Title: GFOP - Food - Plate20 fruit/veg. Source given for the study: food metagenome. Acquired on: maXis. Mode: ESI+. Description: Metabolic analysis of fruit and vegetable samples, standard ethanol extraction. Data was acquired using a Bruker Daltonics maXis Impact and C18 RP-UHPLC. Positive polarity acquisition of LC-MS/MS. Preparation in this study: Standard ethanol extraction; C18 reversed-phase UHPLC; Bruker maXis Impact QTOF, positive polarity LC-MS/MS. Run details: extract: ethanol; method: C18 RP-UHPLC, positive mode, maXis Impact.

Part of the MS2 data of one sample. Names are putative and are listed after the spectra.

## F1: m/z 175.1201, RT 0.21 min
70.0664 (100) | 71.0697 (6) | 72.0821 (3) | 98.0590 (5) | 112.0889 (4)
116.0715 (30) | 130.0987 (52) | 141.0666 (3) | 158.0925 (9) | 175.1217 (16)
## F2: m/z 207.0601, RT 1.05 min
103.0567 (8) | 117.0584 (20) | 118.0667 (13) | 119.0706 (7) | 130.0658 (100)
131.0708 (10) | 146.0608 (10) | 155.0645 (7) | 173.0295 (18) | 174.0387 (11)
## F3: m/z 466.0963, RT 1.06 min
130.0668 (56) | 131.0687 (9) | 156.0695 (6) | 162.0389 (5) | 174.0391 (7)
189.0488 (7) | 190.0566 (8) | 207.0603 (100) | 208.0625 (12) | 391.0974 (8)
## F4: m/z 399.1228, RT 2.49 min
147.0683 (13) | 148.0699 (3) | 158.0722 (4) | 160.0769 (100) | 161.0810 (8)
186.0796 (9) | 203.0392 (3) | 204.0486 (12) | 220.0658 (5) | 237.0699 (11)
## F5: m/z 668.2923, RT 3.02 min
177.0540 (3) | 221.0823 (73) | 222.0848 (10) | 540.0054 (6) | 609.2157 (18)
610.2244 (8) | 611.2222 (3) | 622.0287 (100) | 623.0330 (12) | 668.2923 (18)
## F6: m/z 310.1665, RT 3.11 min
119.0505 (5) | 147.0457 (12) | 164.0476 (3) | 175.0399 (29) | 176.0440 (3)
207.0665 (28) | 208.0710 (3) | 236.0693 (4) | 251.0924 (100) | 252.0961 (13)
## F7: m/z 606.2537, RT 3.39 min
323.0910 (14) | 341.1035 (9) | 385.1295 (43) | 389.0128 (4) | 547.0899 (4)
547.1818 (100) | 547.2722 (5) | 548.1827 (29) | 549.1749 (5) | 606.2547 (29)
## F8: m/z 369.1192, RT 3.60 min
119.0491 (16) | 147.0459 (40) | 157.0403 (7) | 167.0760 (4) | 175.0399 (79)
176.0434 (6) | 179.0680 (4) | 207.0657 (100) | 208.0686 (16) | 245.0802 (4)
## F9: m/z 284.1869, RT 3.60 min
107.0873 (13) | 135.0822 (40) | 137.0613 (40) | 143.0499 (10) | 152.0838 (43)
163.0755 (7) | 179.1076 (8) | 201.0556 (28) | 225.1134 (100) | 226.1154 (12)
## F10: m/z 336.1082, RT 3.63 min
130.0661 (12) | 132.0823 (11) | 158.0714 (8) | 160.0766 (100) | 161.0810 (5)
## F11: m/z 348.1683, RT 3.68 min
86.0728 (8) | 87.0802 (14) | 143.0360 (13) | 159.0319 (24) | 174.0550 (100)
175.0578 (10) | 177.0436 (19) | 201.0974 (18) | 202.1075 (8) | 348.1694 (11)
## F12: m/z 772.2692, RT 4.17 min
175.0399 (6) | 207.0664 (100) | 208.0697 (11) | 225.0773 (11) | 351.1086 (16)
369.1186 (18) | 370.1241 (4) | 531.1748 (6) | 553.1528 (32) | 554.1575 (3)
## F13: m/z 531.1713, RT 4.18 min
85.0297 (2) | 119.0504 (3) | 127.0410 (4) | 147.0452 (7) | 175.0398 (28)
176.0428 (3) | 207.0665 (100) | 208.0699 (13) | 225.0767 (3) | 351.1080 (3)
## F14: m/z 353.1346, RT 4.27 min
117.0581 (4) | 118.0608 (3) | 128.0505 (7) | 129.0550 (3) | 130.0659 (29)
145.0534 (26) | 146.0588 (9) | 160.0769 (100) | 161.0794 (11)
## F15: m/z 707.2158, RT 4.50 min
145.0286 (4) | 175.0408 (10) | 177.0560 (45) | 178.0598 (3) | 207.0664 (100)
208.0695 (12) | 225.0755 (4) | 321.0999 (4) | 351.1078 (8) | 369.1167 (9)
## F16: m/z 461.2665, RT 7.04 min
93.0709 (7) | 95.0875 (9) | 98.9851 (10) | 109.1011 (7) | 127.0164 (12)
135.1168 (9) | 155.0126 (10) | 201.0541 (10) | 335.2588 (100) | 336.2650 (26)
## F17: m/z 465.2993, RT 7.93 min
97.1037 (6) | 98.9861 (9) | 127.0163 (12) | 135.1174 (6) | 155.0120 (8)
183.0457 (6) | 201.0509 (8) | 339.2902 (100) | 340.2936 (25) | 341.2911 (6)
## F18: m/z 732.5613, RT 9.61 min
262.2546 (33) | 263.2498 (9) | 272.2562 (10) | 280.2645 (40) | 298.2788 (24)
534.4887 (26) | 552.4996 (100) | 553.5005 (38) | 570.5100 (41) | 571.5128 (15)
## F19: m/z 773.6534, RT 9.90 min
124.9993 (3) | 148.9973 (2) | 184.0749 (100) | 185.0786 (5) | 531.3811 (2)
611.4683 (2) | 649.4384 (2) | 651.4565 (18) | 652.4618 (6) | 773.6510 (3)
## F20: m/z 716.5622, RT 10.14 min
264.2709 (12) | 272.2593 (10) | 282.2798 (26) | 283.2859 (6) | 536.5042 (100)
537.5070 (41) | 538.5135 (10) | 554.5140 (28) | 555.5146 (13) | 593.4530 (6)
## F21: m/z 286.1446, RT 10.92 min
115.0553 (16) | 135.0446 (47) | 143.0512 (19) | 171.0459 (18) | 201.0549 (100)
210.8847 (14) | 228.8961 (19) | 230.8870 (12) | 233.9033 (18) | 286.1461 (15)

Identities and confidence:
F1 (175.1201): Neutral formula C6H14N4O2 ([M+H]+); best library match Arginine, SMILES NC(N)=NCCCC(N)C(=O)O. Class: Organic acids and derivatives > Carboxylic acids and derivatives.
Fragment ions: 175.1217 C6H15N4O2+ (precursor); 158.0925 C6H12N3O2+ (NH3 lost); 130.0987 C5H12N3O+ (CH3NO lost); 116.0715 C5H10NO2+ (piece *CCCC(N)C(=O)O); 112.0889 C5H10N3+ (CH5NO2 lost); 70.0664 C4H8N+
F2 (207.0601): Ion C10H11N2OS+, likely [M+H]+ of C10H10N2OS; structure open. Class: Indoles and derivatives.
Chance of each structure for C10H10N2OS [M+H]+: N-hydroxy-2-(1H-indol-3-yl)ethanethioamide, ON=C(S)Cc1c[nH]c2ccccc12: 0.41; none of these: 0.59
Fragment ions: 173.0295 C10H7NS+•; 146.0608 C9H8NO+ (CH3NS lost); 130.0658 C9H8N+ (CH3NOS lost); 118.0667 C8H8N+ (C2H3NOS lost); 117.0584 C8H7N+•
F3 (466.0963): Ion C16H24N3O9S2+, likely [M+NH4]+ of C16H20N2O9S2; structure open. Class: Organooxygen compounds. Estimated probability 0.93.
Chance of each structure for C16H20N2O9S2 [M+NH4]+: Indolylmethyl glucosinolate, O=S(=O)(O)ON=C(Cc1c[nH]c2ccccc12)SC1OC(CO)C(O)C(O)C1O: 0.30; O=S(=O)(O)ON=C(Cc1cc2ccccc2[nH]1)SC1OC(CO)C(O)C(O)C1O: 0.05; none of these: 0.65
Fragment ions: 207.0603 C10H11N2OS+; 189.0488 C10H9N2S+; 174.0391 C10H8NS+; 162.0389 C9H8NS+; 130.0668 C9H8N+
F4 (399.1228): Ion C17H23N2O7S+, likely [M+H]+ of C17H22N2O7S; structure open.
Chance of each structure for C17H22N2O7S [M+H]+: COc1cccc2[nH]cc(CC(=NO)SC3OC(CO)C(O)C(O)C3O)c12: 0.49; none of these: 0.51
Fragment ions: 237.0699 C11H13N2O2S+; 220.0658 C8H14NO4S+; 204.0486 C11H10NOS+; 160.0769 C10H10NO+; 147.0683 C9H9NO+•
F5 (668.2923): Not annotated.
F6 (310.1665): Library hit: Sinapine; C16H24NO5; [M]+; COc1cc(C=CC(=O)OCC[N+](C)(C)C)cc(OC)c1O. Compound class: Cinnamic acids and derivatives.
Fragment ions: 251.0924 C13H15O5+ (piece *CCOC(=O)C=Cc1cc(OC)c(O)c(OC)c1); 207.0665 C11H11O4+ (piece *C(=O)C=Cc1cc(OC)c(O)c(OC)c1); 147.0457 C9H7O2+ coumaroyl acylium; 119.0505 C8H7O+
F7 (606.2537): Unassigned.
F8 (369.1192): Ion formula C17H21O9+; adduct and structure open. Class: Cinnamic acids and derivatives. Estimated probability 1.00.
Fragment ions: 207.0657 C11H11O4+; 175.0399 C10H7O3+; 147.0459 C9H7O2+; 119.0491 C8H7O+
F9 (284.1869): Ion formula C15H26NO4+; adduct and structure open. Estimated probability 1.00.
Fragment ions: 225.1134 C12H17O4+ (C3H9N lost); 179.1076 C11H15O2+; 152.0838 C9H12O2+•; 143.0499 C10H7O+; 137.0613 C8H9O2+; 135.0822 C9H11O+; 107.0873 C8H11+
F10 (336.1082): Ion formula C16H18NO7+; adduct and structure open.
Chance of each structure for C16H17NO7 [M+H]+: COc1cccc2[nH]cc(CC3(O)C(=O)OC4C(O)COC43O)c12: 0.42; COn1cc(CC2(O)C(=O)OC3C(O)COC32O)c2ccccc21: 0.10; none of these: 0.48
Fragment ions: 160.0766 C10H10NO+; 132.0823 C9H10N+; 130.0661 C9H8N+
F11 (348.1683): Ion C16H22N5O4+, likely [M+H]+ of C16H21N5O4; structure open. Class: Carboxylic acids and derivatives.
Fragment ions: 348.1694 C16H22N5O4+ (precursor); 177.0436 C9H7NO3+•; 87.0802 C5H11O+; 86.0728 C3H8N3+
F12 (772.2692): Ion formula C34H46NO19+; adduct and structure open. Class: Cinnamic acids and derivatives. Estimated probability 1.00.
Fragment ions: 531.1748 C23H31O14+; 369.1186 C17H21O9+; 351.1086 C17H19O8+; 225.0773 C11H13O5+; 207.0664 C11H11O4+; 175.0399 C10H7O3+
F13 (531.1713): Ion formula C23H31O14+; adduct and structure open. Class: Cinnamic acids and derivatives. Estimated probability 1.00.
Fragment ions: 207.0665 C11H11O4+; 175.0398 C10H7O3+; 147.0452 C9H7O2+
F14 (353.1346): Ion formula C16H21N2O7+; adduct and structure open. This ion alone may not settle the call. Estimated probability 0.93.
Fragment ions: 160.0769 C10H10NO+; 145.0534 C9H7NO+•; 130.0659 C9H8N+; 128.0505 C9H6N+
F15 (707.2158): Ion formula C33H39O17+; adduct and structure open. Class: Cinnamic acids and derivatives. Estimated probability 0.96.
Chance of each structure for C33H40O18 [M+H-H2O]+: 2-Feruloyl-1-sinapoylgentiobiose, COc1cc(C=CC(=O)OC2C(OC(=O)C=Cc3cc(OC)c(O)c(OC)c3)OC(COC3OC(CO)C(O)C(O)C3O)C(O)C2O)ccc1O: 0.06; Arillanin A, COc1cc(C=CC(=O)OC2C(O)C(CO)OC2(CO)OC2OC(COC(=O)C=Cc3cc(OC)c(O)c(OC)c3)C(O)C(O)C2O)ccc1O: 0.04; COc1cc(C=CC(=O)OC2C(O)C(CO)OC(OC3(CO)OC(COC(=O)C=Cc4cc(OC)c(O)c(OC)c4)C(O)C3O)C2O)ccc1O: 0.03; none of these: 0.87
Fragment ions: 369.1167 C24H17O4+; 351.1078 C17H19O8+; 321.0999 C16H17O7+; 207.0664 C11H11O4+; 177.0560 C10H9O3+; 175.0408 C10H7O3+
F16 (461.2665): Ion C23H42O7P+, likely [M+H]+ of C23H41O7P; structure open. Class: Glycerophospholipids. Estimated probability 1.00.
Chance of each structure for C23H41O7P [M+H]+: CCC=CCC=CCC=CCCCCCCCC(=O)OCC(O)COP(=O)(O)OCC: 0.44; CCC=CCC=CCC=CCCCCCCCC(=O)OC(CO)COP(=O)(O)OCC (in silico): 0.04; none of these: 0.52
Fragment ions: 335.2588 C21H35O3+; 201.0541 C5H14O6P+; 155.0126 C3H8O5P+; 135.1168 C10H15+; 127.0164 C2H8O4P+; 109.1011 C8H13+; 98.9851 H4O4P+; 93.0709 C7H9+
F17 (465.2993): Ion C23H46O7P+, likely [M+H]+ of C23H45O7P; structure open. Class: Glycerophospholipids.
Chance of each structure for C23H45O7P [M+H]+: CCCCCCCCC=CCCCCCCCC(=O)OCC(O)COP(=O)(O)OCC: 0.48; CCCCCCCCC=CCCCCCCCC(=O)OCC(O)COP(=O)(OC)OC: 0.19; none of these: 0.33
Fragment ions: 339.2902 C21H39O3+; 155.0120 C3H8O5P+; 135.1174 C10H15+; 127.0163 C2H8O4P+; 98.9861 H4O4P+
F18 (732.5613): Ion C40H78NO10+, likely [M+H]+ of C40H77NO10; structure open. Class: Sphingolipids.
Fragment ions: 570.5100 C34H68NO5+; 552.4996 C34H66NO4+; 534.4887 C34H64NO3+; 280.2645 C18H34NO+; 262.2546 C18H32N+
F19 (773.6534): Fragments are those of a sphingomyelin. Mass fits SM 39:1;O2, C44H89N2O6P, as [M+H]+.
Fragment ions: 773.6510 C44H90N2O6P+ (precursor); 184.0749 C5H15NO4P+
F20 (716.5622): Ion C40H78NO9+, likely [M+H]+ of C40H77NO9; structure open. Class: Sphingolipids.
Fragment ions: 536.5042 C34H66NO3+; 282.2798 C18H36NO+; 272.2593 C16H34NO2+; 264.2709 C18H34N+
F21 (286.1446): Ion formula C17H20NO3+; adduct and structure open. Class: Benzodioxoles. Estimated probability 1.00.
Fragment ions: 286.1461 C17H20NO3+ (precursor); 201.0549 C12H9O3+ (C5H11N lost); 171.0459 C11H7O2+; 143.0512 C10H7O+; 135.0446 C8H7O2+; 115.0553 C9H7+
